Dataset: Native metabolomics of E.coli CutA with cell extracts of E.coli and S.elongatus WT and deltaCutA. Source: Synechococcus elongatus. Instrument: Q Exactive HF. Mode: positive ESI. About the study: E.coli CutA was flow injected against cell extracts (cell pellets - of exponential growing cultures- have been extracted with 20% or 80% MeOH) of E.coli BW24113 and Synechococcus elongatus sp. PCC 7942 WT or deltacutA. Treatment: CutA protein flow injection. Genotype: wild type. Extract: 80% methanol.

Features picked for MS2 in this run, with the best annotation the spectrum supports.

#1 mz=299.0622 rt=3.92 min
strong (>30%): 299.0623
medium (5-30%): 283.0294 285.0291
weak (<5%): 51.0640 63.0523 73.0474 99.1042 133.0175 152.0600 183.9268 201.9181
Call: No confident match or formula.

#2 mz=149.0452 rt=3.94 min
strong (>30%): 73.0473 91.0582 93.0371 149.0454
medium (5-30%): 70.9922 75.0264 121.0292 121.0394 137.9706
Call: No annotation.

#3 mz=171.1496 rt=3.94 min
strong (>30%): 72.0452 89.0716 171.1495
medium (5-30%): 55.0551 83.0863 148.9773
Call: C9H19N2O+; most likely C9H18N2O as [M+H]+. No structure assigned. Estimated probability 0.91.
Chance of each structure for C9H18N2O [M+H]+: 3-Cyclohexyl-1,1-dimethylurea, CN(C)C(=O)NC1CCCCC1: 28%; none of these: 72%
Peak formulas, by exact mass: 55.0551 = C4H7+; 72.0452 = C3H6NO+; 83.0863 = C6H11+; 89.0716 = C3H9N2O+; 171.1495 = C9H19N2O+ precursor

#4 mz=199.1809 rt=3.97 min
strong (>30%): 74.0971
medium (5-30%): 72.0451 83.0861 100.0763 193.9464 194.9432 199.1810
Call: C11H23N2O+; most likely C11H22N2O as [M+H]+. No structure assigned. Class: Organic carbonic acids and derivatives. Estimated probability 0.95.
Chance of each structure for C11H22N2O [M+H]+: 3-cyclohexyl-1,1-diethylurea, CCN(CC)C(=O)NC1CCCCC1: 20%; none of these: 80%
Peak formulas, by exact mass: 72.0451 = C3H6NO+; 74.0971 = C4H12N+; 83.0861 = C6H11+; 100.0763 = C5H10NO+; 199.1810 = C11H23N2O+ precursor

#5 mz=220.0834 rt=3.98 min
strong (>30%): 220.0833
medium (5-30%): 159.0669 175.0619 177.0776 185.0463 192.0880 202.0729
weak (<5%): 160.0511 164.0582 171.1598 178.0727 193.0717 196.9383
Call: C9H9N5O2, [M+H]+, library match (level 2). SMILES CCC(=O)c1cnc2[nH]c(N)nc(=O)c2n1.
Peak formulas, by exact mass: 159.0669 = C8H7N4+; 160.0511 = C8H6N3O+; 164.0582 = C6H6N5O+; 175.0619 = C8H7N4O+; 177.0776 = C8H9N4O+; 178.0727 = C7H8N5O+; 185.0463 = C9H5N4O+; 192.0880 = C8H10N5O+; 202.0729 = C9H8N5O+; 220.0833 = C9H10N5O2+ precursor
